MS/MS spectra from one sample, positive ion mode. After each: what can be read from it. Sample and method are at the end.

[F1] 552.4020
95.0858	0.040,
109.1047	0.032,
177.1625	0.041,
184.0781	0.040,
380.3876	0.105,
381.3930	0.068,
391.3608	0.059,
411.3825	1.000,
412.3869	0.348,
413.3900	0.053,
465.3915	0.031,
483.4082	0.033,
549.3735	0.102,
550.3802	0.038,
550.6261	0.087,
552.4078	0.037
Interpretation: [M+H]+ of LPE 23:0, C28H58NO7P (rule-based lipid annotation). RT 555 s.
Peak assignments: 552.4078 C28H59NO7P+ precursor; 411.3825 C26H51O3+; 380.3876 C25H50NO+; 95.0858 C7H11+

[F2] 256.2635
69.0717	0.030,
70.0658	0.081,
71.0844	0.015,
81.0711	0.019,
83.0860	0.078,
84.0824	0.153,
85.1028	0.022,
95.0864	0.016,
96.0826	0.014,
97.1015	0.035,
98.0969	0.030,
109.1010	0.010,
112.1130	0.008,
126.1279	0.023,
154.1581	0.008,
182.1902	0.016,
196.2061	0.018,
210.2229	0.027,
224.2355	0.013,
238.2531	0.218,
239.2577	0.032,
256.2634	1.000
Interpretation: Ion C16H34NO+, likely [M+H]+ of C16H33NO; structure open. RT 556 s.
Peak assignments: 256.2634 C16H34NO+ precursor; 238.2531 C16H32N+ (H2O lost); 196.2061 C13H26N+ (C3H8O lost); 182.1902 C12H24N+ (C4H10O lost); 126.1279 C8H16N+; 109.1010 C8H13+; 98.0969 C6H12N+; 97.1015 C7H13+; 95.0864 C7H11+; 83.0860 C6H11+; 70.0658 C4H8N+

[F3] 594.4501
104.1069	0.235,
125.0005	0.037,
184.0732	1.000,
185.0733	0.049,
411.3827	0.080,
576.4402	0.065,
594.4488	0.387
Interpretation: [M+H]+ of LPC 23:0, C31H64NO7P (rule-based lipid annotation). The spectrum gives chain length, not branching or attachment site. RT 558 s.
Peak assignments: 594.4488 C31H65NO7P+ precursor; 576.4402 C31H63NO6P+ (H2O lost); 411.3827 C26H51O3+; 184.0732 C5H15NO4P+; 104.1069 C5H14NO+

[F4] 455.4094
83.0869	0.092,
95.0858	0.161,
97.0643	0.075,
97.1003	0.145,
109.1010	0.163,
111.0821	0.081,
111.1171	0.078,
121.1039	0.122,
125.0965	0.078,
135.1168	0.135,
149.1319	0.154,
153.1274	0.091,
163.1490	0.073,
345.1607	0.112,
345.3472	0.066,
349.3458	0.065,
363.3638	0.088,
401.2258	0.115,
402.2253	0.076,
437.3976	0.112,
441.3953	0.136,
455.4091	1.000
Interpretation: Ion formula C28H55O4+; adduct and structure open. RT 559 s.
Peak assignments: 455.4091 C28H55O4+ precursor; 441.3953 C27H53O4+ (CH2 lost); 437.3976 C28H53O3+ (H2O lost); 349.3458 C24H45O+; 163.1490 C12H19+; 153.1274 C10H17O+; 149.1319 C11H17+; 135.1168 C10H15+; 125.0965 C8H13O+; 111.1171 C8H15+; 109.1010 C8H13+; 97.1003 C7H13+; 97.0643 C6H9O+; 95.0858 C7H11+

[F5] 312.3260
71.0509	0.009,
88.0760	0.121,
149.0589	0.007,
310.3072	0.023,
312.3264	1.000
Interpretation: Ion formula C20H42NO+; adduct and structure open. RT 566 s.
Peak assignments: 312.3264 C20H42NO+ precursor; 88.0760 C4H10NO+

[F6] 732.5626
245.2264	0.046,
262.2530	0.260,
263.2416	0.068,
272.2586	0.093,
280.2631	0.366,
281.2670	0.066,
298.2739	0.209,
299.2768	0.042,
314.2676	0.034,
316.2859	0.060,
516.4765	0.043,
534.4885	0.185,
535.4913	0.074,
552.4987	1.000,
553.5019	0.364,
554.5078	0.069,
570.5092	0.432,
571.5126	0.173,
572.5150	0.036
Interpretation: Ion C40H78NO10+, likely [M+H]+ of C40H77NO10; structure open. Class: Sphingolipids. RT 579 s.
Peak assignments: 570.5092 C34H68NO5+; 552.4987 C34H66NO4+; 534.4885 C34H64NO3+; 298.2739 C18H36NO2+; 280.2631 C18H34NO+; 272.2586 C16H34NO2+; 262.2530 C18H32N+; 245.2264 C18H29+

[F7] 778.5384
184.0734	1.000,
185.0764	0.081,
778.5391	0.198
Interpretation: Lipid: PC 36:6 (C44H76NO8P, [M+H]+). Sum composition; the individual chains are not resolved. RT 587 s.
Peak assignments: 778.5391 C44H77NO8P+ precursor; 184.0734 C5H15NO4P+

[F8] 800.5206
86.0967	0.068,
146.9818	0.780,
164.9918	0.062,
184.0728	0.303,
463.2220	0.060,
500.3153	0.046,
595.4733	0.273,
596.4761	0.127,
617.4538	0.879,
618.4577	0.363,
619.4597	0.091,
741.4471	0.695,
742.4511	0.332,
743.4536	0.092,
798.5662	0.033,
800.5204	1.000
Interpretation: Ion formula C44H76NNaO8P+; adduct and structure open. Class: Glycerophospholipids. RT 592 s.
Peak assignments: 800.5204 C44H76NNaO8P+ precursor; 741.4471 C41H67NaO8P+ (C3H9N lost); 595.4733 C39H63O4+; 500.3153 C26H47NO6P+; 463.2220 C23H37NaO6P+; 164.9918 C2H7NaO5P+; 146.9818 C2H5NaO4P+; 86.0967 C5H12N+

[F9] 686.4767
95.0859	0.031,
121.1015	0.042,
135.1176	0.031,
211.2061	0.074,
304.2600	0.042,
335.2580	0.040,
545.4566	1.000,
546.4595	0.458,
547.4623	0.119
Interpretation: Level 3: PE 32:3 | C37H68NO8P | [M+H]+. RT 593 s.
Peak assignments: 545.4566 C35H61O4+; 211.2061 C14H27O+; 121.1015 C9H13+

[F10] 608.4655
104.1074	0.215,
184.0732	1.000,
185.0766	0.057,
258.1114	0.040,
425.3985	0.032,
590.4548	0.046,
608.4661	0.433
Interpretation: Level 3: LPC 24:0 | C32H66NO7P | [M+H]+. The spectrum gives chain length, not branching or attachment site. RT 601 s.
Peak assignments: 608.4661 C32H67NO7P+ precursor; 590.4548 C32H65NO6P+ (H2O lost); 184.0732 C5H15NO4P+; 104.1074 C5H14NO+

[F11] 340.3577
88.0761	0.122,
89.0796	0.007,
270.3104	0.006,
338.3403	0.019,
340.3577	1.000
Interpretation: Ion C22H46NO+, likely [M+H]+ of C22H45NO; structure open. RT 601 s.
Ranked candidates for C22H45NO [M+H]+: N-octadecylbutanamide, CCCCCCCCCCCCCCCCCCNC(=O)CCC, p=0.11; 4-octadecylmorpholine, CCCCCCCCCCCCCCCCCCN1CCOCC1, p=0.06; 2-methyl-N-octadecylpropanamide, CCCCCCCCCCCCCCCCCCNC(=O)C(C)C, p=0.03; something else, p=0.80
Peak assignments: 340.3577 C22H46NO+ precursor; 88.0761 C4H10NO+

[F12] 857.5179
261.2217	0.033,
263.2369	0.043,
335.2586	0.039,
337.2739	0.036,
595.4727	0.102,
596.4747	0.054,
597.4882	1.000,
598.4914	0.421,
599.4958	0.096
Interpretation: Ion C45H78O13P+, likely [M+H]+ of C45H77O13P; structure open. Class: Glycerophospholipids. RT 603 s.
Peak assignments: 597.4882 C39H65O4+; 595.4727 C39H63O4+; 263.2369 C18H31O+

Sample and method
Source given for the study: food metagenome
MS platform: maXis
Preparation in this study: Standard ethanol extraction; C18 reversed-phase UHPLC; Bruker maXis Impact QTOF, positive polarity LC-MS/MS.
Study design: Global FoodOmics survey of grain, nut, seed and legume foods, each extracted with ethanol and profiled by untargeted LC-MS/MS. The runs compare food types; no intervention is applied.
Extract: ethanol
Method: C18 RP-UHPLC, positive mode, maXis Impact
Data set: GFOP - Food - Plate11 grain nut
MassIVE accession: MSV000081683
